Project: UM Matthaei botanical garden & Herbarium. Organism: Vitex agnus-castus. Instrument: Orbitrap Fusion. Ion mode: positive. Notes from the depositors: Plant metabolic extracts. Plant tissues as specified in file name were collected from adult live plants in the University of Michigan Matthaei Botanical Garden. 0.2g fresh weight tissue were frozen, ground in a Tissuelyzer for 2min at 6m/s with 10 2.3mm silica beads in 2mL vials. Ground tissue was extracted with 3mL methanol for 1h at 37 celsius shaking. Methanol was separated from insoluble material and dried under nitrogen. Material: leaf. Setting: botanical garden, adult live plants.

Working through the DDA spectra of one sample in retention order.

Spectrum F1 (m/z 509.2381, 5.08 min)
81.070=40 [C6H9+]; 123.117=96 [C9H15+]; 133.065=21 [C9H9O+]; 143.049=29 [C10H7O+]; 151.112=25 [C10H15O+]; 161.060=80 [C10H9O2+];
169.122=23 [C10H17O2+]; 177.055=28 [C10H9O3+]; 179.070=100 [C10H11O3+]; 327.159=15 [C20H23O4+]; 329.174=89 [C20H25O4+]; 347.185=15 [C20H27O5+];
491.227=29 [C26H35O9+]; 509.237=27 [precursor]
Call: Ion formula C26H37O10+; adduct and structure open.

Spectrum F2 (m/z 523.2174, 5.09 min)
95.086=14 [C7H11+]; 133.065=23 [C9H9O+]; 137.096=14 [C9H13O+]; 147.044=34 [C9H7O2+]; 151.075=16 [C9H11O2+]; 155.107=20 [C9H15O2+];
161.060=36 [C10H9O2+]; 165.055=22 [C9H9O3+]; 165.091=36 [C10H13O2+]; 177.055=19 [C10H9O3+]; 179.070=100 [C10H11O3+]; 197.081=31 [C10H13O4+];
201.112=11 [C10H17O4+]; 327.144=10 [C16H23O7+]
Call: Ion formula C26H35O11+; adduct and structure open.

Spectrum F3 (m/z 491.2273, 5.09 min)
81.070=32 [C6H9+]; 123.117=72 [C9H15+]; 133.065=19 [C9H9O+]; 143.049=19 [C10H7O+]; 151.112=18 [C10H15O+]; 159.044=15 [C10H7O2+];
161.060=100 [C10H9O2+]; 169.122=16 [C10H17O2+]; 177.055=13 [C10H9O3+]; 179.070=19 [C10H11O3+]; 299.164=18 [C19H23O3+]; 327.159=16 [C20H23O4+];
329.175=33 [C20H25O4+]; 491.228=36 [precursor]
Call: Ion formula probably C26H35O9+.

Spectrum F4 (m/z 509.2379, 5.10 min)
81.070=35 [C6H9+]; 123.117=86 [C9H15+]; 133.065=21 [C9H9O+]; 143.049=40 [C10H7O+]; 151.112=21 [C10H15O+]; 159.044=15 [C10H7O2+];
161.060=100 [C10H9O2+]; 169.122=27 [C10H17O2+]; 177.055=20 [C10H9O3+]; 179.070=57 [C10H11O3+]; 299.164=13 [C19H23O3+]; 327.159=21 [C20H23O4+];
329.175=100 [C20H25O4+]; 491.227=36 [C26H35O9+]
Call: Ion formula C26H37O10+; adduct and structure open.

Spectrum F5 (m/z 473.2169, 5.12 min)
81.070=45 [C6H9+]; 109.029=22 [C6H5O2+]; 123.117=100 [C9H15+]; 143.049=58 [C10H7O+]; 151.112=27 [C10H15O+]; 161.060=87 [C10H9O2+];
177.055=26 [C10H9O3+]; 179.070=25 [C10H11O3+]; 241.086=26 [C15H13O3+]; 269.081=39 [C16H13O4+]; 287.092=22 [C16H15O5+]; 295.154=35 [C16H23O5+];
329.174=31 [C20H25O4+]; 455.206=24 [C26H31O7+]
Call: Ion formula probably C26H33O8+.

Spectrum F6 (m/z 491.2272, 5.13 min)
81.070=34 [C6H9+]; 109.101=19 [C8H13+]; 123.117=72 [C9H15+]; 133.065=19 [C9H9O+]; 143.049=21 [C10H7O+]; 151.112=24 [C10H15O+];
159.044=20 [C10H7O2+]; 161.060=100 [C10H9O2+]; 169.123=24 [C10H17O2+]; 177.055=27 [C10H9O3+]; 179.070=27 [C10H11O3+]; 327.159=24 [C20H23O4+];
329.174=73 [C20H25O4+]; 491.228=39 [precursor]
Call: Ion formula probably C26H35O9+.

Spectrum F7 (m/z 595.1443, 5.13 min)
163.039=100 [C9H7O3+]; 271.060=7 [C15H11O5+]; 283.060=23 [C16H11O5+]; 295.060=32 [C17H11O5+]; 309.130=9; 313.070=45 [C17H13O6+];
337.070=29 [C19H13O6+]; 361.070=5; 367.081=24 [C20H15O7+]; 379.081=20 [C21H15O7+]; 397.091=20 [C21H17O8+]; 415.102=26 [C21H19O9+];
433.113=25 [C21H21O10+]; 457.092=4
Call: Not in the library, but it fragments like Vitexin 2''-O-p-coumarate (O=C(C=Cc1ccc(O)cc1)OC1C(c2c(O)cc(O)c3c(=O)cc(-c4ccc(O)cc4)oc23)OC(CO)C(O)C1O) offset by +15.9949 = +O. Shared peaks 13, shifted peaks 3. That gives C30H26O13 ([M+H]+). The scaffold is a hypothesis.

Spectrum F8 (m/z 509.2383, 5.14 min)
81.070=8 [C6H9+]; 109.101=10 [C8H13+]; 123.117=23 [C9H15+]; 127.112=14 [C8H15O+]; 133.065=8 [C9H9O+]; 143.049=10 [C10H7O+];
151.112=11 [C10H15O+]; 159.044=7 [C10H7O2+]; 161.060=27 [C10H9O2+]; 169.122=12 [C10H17O2+]; 177.055=20 [C10H9O3+]; 179.070=31 [C10H11O3+];
329.175=100 [C20H25O4+]; 491.227=8 [C26H35O9+]
Call: Ion formula C26H37O10+; adduct and structure open.

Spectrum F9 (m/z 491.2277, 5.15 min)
81.071=31 [C6H9+]; 109.102=49 [C8H13+]; 123.117=71 [C9H15+]; 127.112=45 [C8H15O+]; 133.065=20 [C9H9O+]; 143.049=23 [C10H7O+];
151.112=34 [C10H15O+]; 159.044=18 [C10H7O2+]; 161.060=99 [C10H9O2+]; 169.122=26 [C10H17O2+]; 177.054=41 [C10H9O3+]; 179.070=35 [C10H11O3+];
327.160=20 [C20H23O4+]; 329.175=100 [C20H25O4+]
Call: Ion formula probably C26H35O9+.

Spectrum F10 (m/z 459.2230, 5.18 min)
85.029=22 [C4H5O2+]; 95.086=12 [C7H11+]; 99.081=97 [C6H11O+]; 105.019=14 [C3H5O4+]; 109.029=16 [C6H5O2+]; 109.102=19 [C8H13+];
127.039=34 [C6H7O3+]; 135.117=32 [C10H15+]; 137.096=13 [C9H13O+]; 155.107=30 [C9H15O2+]; 175.148=16 [C13H19+]; 193.159=66 [C13H21O+];
211.169=100 [C13H23O2+]; 459.226=13 [precursor]
Call: Ion formula C22H35O10+; adduct and structure open.

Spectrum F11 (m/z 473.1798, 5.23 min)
69.034=3; 79.055=4; 93.070=19 [C7H9+]; 107.086=7 [C8H11+]; 121.101=31 [C9H13+]; 127.039=5 [C6H7O3+];
131.086=3; 142.087=2; 149.096=15 [C10H13O+]; 163.039=100 [C9H7O3+]; 175.039=3; 473.187=4 [precursor]
Call: Ion formula C25H29O9+; adduct and structure open.

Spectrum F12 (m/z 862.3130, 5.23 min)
93.070=4; 107.086=2; 121.101=11 [C9H13+]; 149.096=7 [C10H13O+]; 163.039=100 [C9H7O3+]; 167.106=2;
293.138=2; 319.081=5 [C16H15O7+]; 337.092=2; 473.180=3; 499.122=17 [C25H23O11+]
Call: C41H52NO19+; most likely C41H48O19 as [M+NH4]+. No structure assigned.

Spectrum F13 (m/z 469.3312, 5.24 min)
119.086=45 [C9H11+]; 173.133=36 [C13H17+]; 185.132=43 [C14H17+]; 187.148=85 [C14H19+]; 189.164=42 [C14H21+]; 199.148=42 [C15H19+];
201.164=96 [C15H21+]; 205.159=70 [C14H21O+]; 219.174=61 [C15H23O+]; 249.149=38; 405.315=91 [C29H41O+]; 423.326=83;
451.321=47 [C30H43O3+]; 469.332=100 [precursor]
Call: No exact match. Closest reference: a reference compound, C=C(C)C1CCC2(C(=O)O)CCC3(C)C(CCC4C5(C)CCC(=O)C(C)(C)C5C(O)CC43C)C12 ([M+H]+ 471.3469), shifted by -2.0157 (-H2). (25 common, 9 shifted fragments) Ion C30H45O4+, neutral C30H44O4. Probably two fewer hydrogens (one more ring or double bond); the site is not known. The link is tentative.

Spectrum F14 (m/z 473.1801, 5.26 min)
69.034=3; 79.055=3; 93.070=14 [C7H9+]; 107.086=3; 119.086=5 [C9H11+]; 121.101=45 [C9H13+];
127.039=5 [C6H7O3+]; 131.086=2; 149.096=10 [C10H13O+]; 163.039=100 [C9H7O3+]; 167.107=2; 175.039=4 [C10H7O3+];
207.138=2; 473.178=3 [precursor]
Call: Ion formula C25H29O9+; adduct and structure open.

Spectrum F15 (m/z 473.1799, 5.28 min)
93.070=20 [C7H9+]; 97.029=6 [C5H5O2+]; 107.086=4 [C8H11+]; 109.029=5 [C6H5O2+]; 119.086=5 [C9H11+]; 121.065=4 [C8H9O+];
121.101=48 [C9H13+]; 127.039=8 [C6H7O3+]; 131.086=5 [C10H11+]; 149.096=15 [C10H13O+]; 161.059=4 [C10H9O2+]; 163.039=100 [C9H7O3+];
175.039=4 [C10H7O3+]; 207.138=11 [C13H19O2+]
Call: Ion formula C25H29O9+; adduct and structure open.

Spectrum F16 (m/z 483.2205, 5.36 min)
147.044=7 [C9H7O2+]; 163.039=6 [C9H7O3+]; 205.158=2; 263.127=4; 289.052=5 [C9H14NaO9+]; 379.208=2;
421.219=16 [C21H34NaO7+]; 465.209=100 [C22H34NaO9+]; 483.220=26 [precursor]
Call: C22H36NaO10+; most likely C22H36O10 as [M+Na]+. No structure assigned.

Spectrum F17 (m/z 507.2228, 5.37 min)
81.070=40 [C6H9+]; 93.070=22 [C7H9+]; 121.101=33 [C9H13+]; 123.117=100 [C9H15+]; 149.096=26 [C10H13O+]; 151.112=31 [C10H15O+];
161.060=22 [C10H9O2+]; 177.055=75 [C10H9O3+]; 179.070=53 [C10H11O3+]; 195.065=28 [C10H11O4+]; 289.052=29; 345.169=36 [C20H25O5+];
489.212=22 [C26H33O9+]; 507.223=55 [precursor]
Call: Ion formula C26H35O10+; adduct and structure open.

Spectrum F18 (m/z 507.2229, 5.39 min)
81.070=43 [C6H9+]; 121.101=48 [C9H13+]; 123.117=100 [C9H15+]; 127.039=24 [C6H7O3+]; 149.060=24 [C9H9O2+]; 149.096=46 [C10H13O+];
161.060=25 [C10H9O2+]; 163.075=23 [C10H11O2+]; 169.122=26 [C10H17O2+]; 177.054=84 [C10H9O3+]; 179.070=74 [C10H11O3+]; 195.066=30 [C10H11O4+];
345.168=37 [C20H25O5+]; 507.221=64 [precursor]
Call: Ion formula C26H35O10+; adduct and structure open.

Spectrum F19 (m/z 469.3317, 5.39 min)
83.050=73 [C5H7O+]; 147.117=33 [C11H15+]; 161.132=52 [C12H17+]; 187.148=43 [C14H19+]; 201.164=78 [C15H21+]; 203.143=35 [C14H19O+];
203.179=43 [C15H23+]; 205.159=41 [C14H21O+]; 247.169=35 [C16H23O2+]; 249.148=32 [C15H21O3+]; 405.315=40 [C29H41O+]; 423.326=36 [C29H43O2+];
451.321=31 [C30H43O3+]; 469.331=100 [precursor]
Call: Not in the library, but it fragments like 3-Hydroxy-11-ursen-28,13-olide (CC1CCC23CCC4(C)C5(C)CCC6C(C)(C)C(O)CCC6(C)C5C=CC4(OC2=O)C3C1C) offset by +13.9793 = +O -H2. (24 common, 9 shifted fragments) Ion C30H45O4+, neutral C30H44O4. Treat the relationship as a lead only.

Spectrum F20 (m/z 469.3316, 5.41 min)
83.050=67; 119.086=29 [C9H11+]; 147.117=32 [C11H15+]; 161.132=50 [C12H17+]; 187.148=43 [C14H19+]; 201.164=90 [C15H21+];
203.143=39 [C14H19O+]; 203.179=43 [C15H23+]; 205.159=51 [C14H21O+]; 247.170=33; 405.315=51 [C29H41O+]; 423.326=54;
451.319=41 [C30H43O3+]; 469.331=100 [precursor]
Call: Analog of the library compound (C=C(C)C1CCC2(C(=O)O)CCC3(C)C(CCC4C5(C)CCC(=O)C(C)(C)C5C(O)CC43C)C12); mass difference -2.0157, -H2. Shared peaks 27, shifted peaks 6. That gives C30H44O4 ([M+H]+). The link is tentative.

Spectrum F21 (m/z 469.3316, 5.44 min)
83.050=52; 147.117=47 [C11H15+]; 149.133=25 [C11H17+]; 161.132=27 [C12H17+]; 187.148=50 [C14H19+]; 201.164=100 [C15H21+];
203.143=28 [C14H19O+]; 205.159=52 [C14H21O+]; 219.174=28 [C15H23O+]; 405.315=42 [C29H41O+]; 411.289=39; 423.326=37;
451.320=26 [C30H43O3+]; 469.331=77 [precursor]
Call: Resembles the [M+H]+ spectrum of a known compound (C=C(C)C1CCC2(C(=O)O)CCC3(C)C(CCC4C5(C)CCC(=O)C(C)(C)C5C(O)CC43C)C12, m/z 471.3469); the precursor differs by -H2. (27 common, 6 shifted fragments) That gives C30H44O4 ([M+H]+). Treat the relationship as a lead only.

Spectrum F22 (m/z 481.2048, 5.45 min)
133.101=3; 175.148=4 [C13H19+]; 245.063=7 [C8H14NaO7+]; 289.053=92 [C9H14NaO9+]; 395.204=2; 437.215=24 [C21H34NaO8+];
481.204=100 [precursor]
Call: C22H34NaO10+; most likely C22H34O10 as [M+Na]+. No structure assigned.
Possible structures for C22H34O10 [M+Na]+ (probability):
- CC1=CC(O)CC(C)(C)C1C=CC(C)OC1OC(COC(=O)CC(=O)O)C(O)C(O)C1O (in silico), p=10%
- CC1=C(C=CC(C)O)C(C)(C)CC(OC2OC(COC(=O)CC(=O)O)C(O)C(O)C2O)C1 (in silico), p=4%
- none of these, p=86%

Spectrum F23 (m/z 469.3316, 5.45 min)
83.050=63; 107.086=26 [C8H11+]; 147.117=44 [C11H15+]; 161.133=36 [C12H17+]; 187.148=47 [C14H19+]; 201.164=100 [C15H21+];
203.143=46 [C14H19O+]; 205.159=42 [C14H21O+]; 219.174=31 [C15H23O+]; 405.316=42 [C29H41O+]; 411.287=39; 423.326=40;
451.320=31 [C30H43O3+]; 469.332=79 [precursor]
Call: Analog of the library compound (C=C(C)C1CCC2(C(=O)O)CCC3(C)C(CCC4C5(C)CCC(=O)C(C)(C)C5C(O)CC43C)C12); mass difference -2.0157, -H2. (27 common, 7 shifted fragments) Formula C30H44O4, [M+H]+. The link is tentative.

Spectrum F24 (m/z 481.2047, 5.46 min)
133.101=4 [C10H13+]; 175.148=4 [C13H19+]; 245.063=6 [C8H14NaO7+]; 289.053=93 [C9H14NaO9+]; 437.215=23 [C21H34NaO8+]; 481.205=100 [precursor]
Call: C22H34NaO10+; most likely C22H34O10 as [M+Na]+. No structure assigned.
Possible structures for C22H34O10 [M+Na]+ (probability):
- CC1=CC(O)CC(C)(C)C1C=CC(C)OC1OC(COC(=O)CC(=O)O)C(O)C(O)C1O (in silico), p=10%
- CC1=C(C=CC(C)O)C(C)(C)CC(OC2OC(COC(=O)CC(=O)O)C(O)C(O)C2O)C1 (in silico), p=4%
- none of these, p=86%

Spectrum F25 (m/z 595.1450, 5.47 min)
147.044=48 [C9H7O2+]; 163.039=71 [C9H7O3+]; 283.060=19 [C16H11O5+]; 299.055=9 [C16H11O6+]; 313.070=100 [C17H13O6+]; 329.065=39 [C17H13O7+];
337.070=38 [C19H13O6+]; 353.066=13 [C19H13O7+]; 367.081=14 [C20H15O7+]; 379.081=90 [C21H15O7+]; 395.076=36 [C21H15O8+]; 397.092=17 [C21H17O8+];
415.102=33 [C21H19O9+]; 431.095=11
Call: C30H27O13+; most likely C30H26O13 as [M+H]+. No structure assigned. Class: Flavonoids.
Possible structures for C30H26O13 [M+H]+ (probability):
- O=C(C=Cc1ccc(O)c(O)c1)OC1C(c2c(O)cc3oc(-c4ccc(O)cc4)cc(=O)c3c2O)OC(CO)C(O)C1O (in silico), p=12%
- O=C(C=Cc1ccc(O)c(O)c1)OC1C(c2c(O)cc(O)c3c(=O)cc(-c4ccc(O)cc4)oc23)OC(CO)C(O)C1O, p=8%
- none of these, p=80%

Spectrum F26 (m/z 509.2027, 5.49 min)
81.070=29 [C6H9+]; 95.086=10 [C7H11+]; 109.029=10 [C6H5O2+]; 123.117=75 [C9H15+]; 151.112=17 [C10H15O+]; 161.060=12 [C10H9O2+];
169.122=41 [C10H17O2+]; 177.054=14 [C10H9O3+]; 179.034=100 [C9H7O4+]; 179.070=22 [C10H11O3+]; 187.132=32 [C10H19O3+]; 313.164=13 [C16H25O6+];
329.174=12 [C20H25O4+]; 331.174=15
Call: C25H33O11+; most likely C25H32O11 as [M+H]+. No structure assigned.

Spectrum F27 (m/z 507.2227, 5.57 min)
93.070=36 [C7H9+]; 107.086=21 [C8H11+]; 121.101=100 [C9H13+]; 123.117=24 [C9H15+]; 131.049=22 [C9H7O+]; 149.060=20 [C9H9O2+];
149.096=73 [C10H13O+]; 161.059=34 [C10H9O2+]; 167.106=22 [C10H15O2+]; 177.055=77 [C10H9O3+]; 179.070=88 [C10H11O3+]; 289.053=30;
345.098=45 [C18H17O7+]; 507.217=47
Call: Ion formula C26H35O10+; adduct and structure open.

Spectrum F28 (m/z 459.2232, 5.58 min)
83.050=6 [C5H7O+]; 85.029=6 [C4H5O2+]; 95.050=4; 99.081=8 [C6H11O+]; 109.101=24 [C8H13+]; 121.101=4;
127.039=10 [C6H7O3+]; 137.096=23 [C9H13O+]; 145.050=4; 155.107=4 [C9H15O2+]; 165.164=3; 193.159=100 [C13H21O+];
197.117=6 [C11H17O3+]; 211.169=13 [C13H23O2+]
Call: Ion formula C22H35O10+; adduct and structure open.

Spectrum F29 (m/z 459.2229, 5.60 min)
83.050=7 [C5H7O+]; 85.029=6 [C4H5O2+]; 95.050=4; 99.081=7 [C6H11O+]; 109.101=25 [C8H13+]; 121.101=4 [C9H13+];
127.039=8 [C6H7O3+]; 135.117=4; 137.096=22 [C9H13O+]; 145.049=4; 155.107=5 [C9H15O2+]; 193.159=100 [C13H21O+];
197.117=7 [C11H17O3+]; 211.169=12 [C13H23O2+]
Call: Ion formula C22H35O10+; adduct and structure open.

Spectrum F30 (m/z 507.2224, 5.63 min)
93.070=28 [C7H9+]; 107.086=29 [C8H11+]; 121.101=88 [C9H13+]; 123.117=29 [C9H15+]; 131.049=33 [C9H7O+]; 133.065=33 [C9H9O+];
149.096=100 [C10H13O+]; 161.059=38 [C10H9O2+]; 163.039=40 [C9H7O3+]; 164.042=26; 177.054=46 [C10H9O3+]; 179.070=76 [C10H11O3+];
289.053=33; 507.221=55 [precursor]
Call: Ion formula C26H35O10+; adduct and structure open.

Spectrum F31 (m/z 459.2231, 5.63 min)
85.029=9 [C4H5O2+]; 99.081=8 [C6H11O+]; 109.102=21 [C8H13+]; 127.039=9 [C6H7O3+]; 131.049=10 [C9H7O+]; 135.117=7 [C10H15+];
137.096=18 [C9H13O+]; 147.044=7 [C9H7O2+]; 155.107=6 [C9H15O2+]; 175.148=7 [C13H19+]; 193.159=100 [C13H21O+]; 211.169=25 [C13H23O2+];
344.082=13; 459.218=11 [precursor]
Call: C22H35O10+; most likely C22H34O10 as [M+H]+. No structure assigned.
Possible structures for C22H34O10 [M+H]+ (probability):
- CC1=CC(=O)CC(C)(C)C1CCC(C)OC1OC(COC(=O)CC(=O)O)C(O)C(O)C1O, p=30%
- none of these, p=70%

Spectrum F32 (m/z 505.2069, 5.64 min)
81.070=6 [C6H9+]; 123.117=12 [C9H15+]; 151.112=3; 163.039=100 [C9H7O3+]; 169.122=4 [C10H17O2+]; 319.082=4 [C16H15O7+];
325.165=11 [C17H25O6+]; 505.206=6 [precursor]
Call: Ion formula C26H33O10+; adduct and structure open. Class: Organooxygen compounds.

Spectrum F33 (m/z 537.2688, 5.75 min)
81.071=9 [C6H9+]; 93.070=6 [C7H9+]; 95.086=10 [C7H11+]; 127.039=14 [C6H7O3+]; 133.065=6 [C9H9O+]; 151.076=5 [C9H11O2+];
161.059=15 [C10H9O2+]; 161.132=12 [C12H17+]; 179.070=66 [C10H11O3+]; 179.143=12 [C12H19O+]; 197.081=16 [C10H13O4+]; 323.185=6 [C18H27O5+];
357.202=12; 537.269=100 [precursor]
Call: Ion formula probably C28H41O10+.
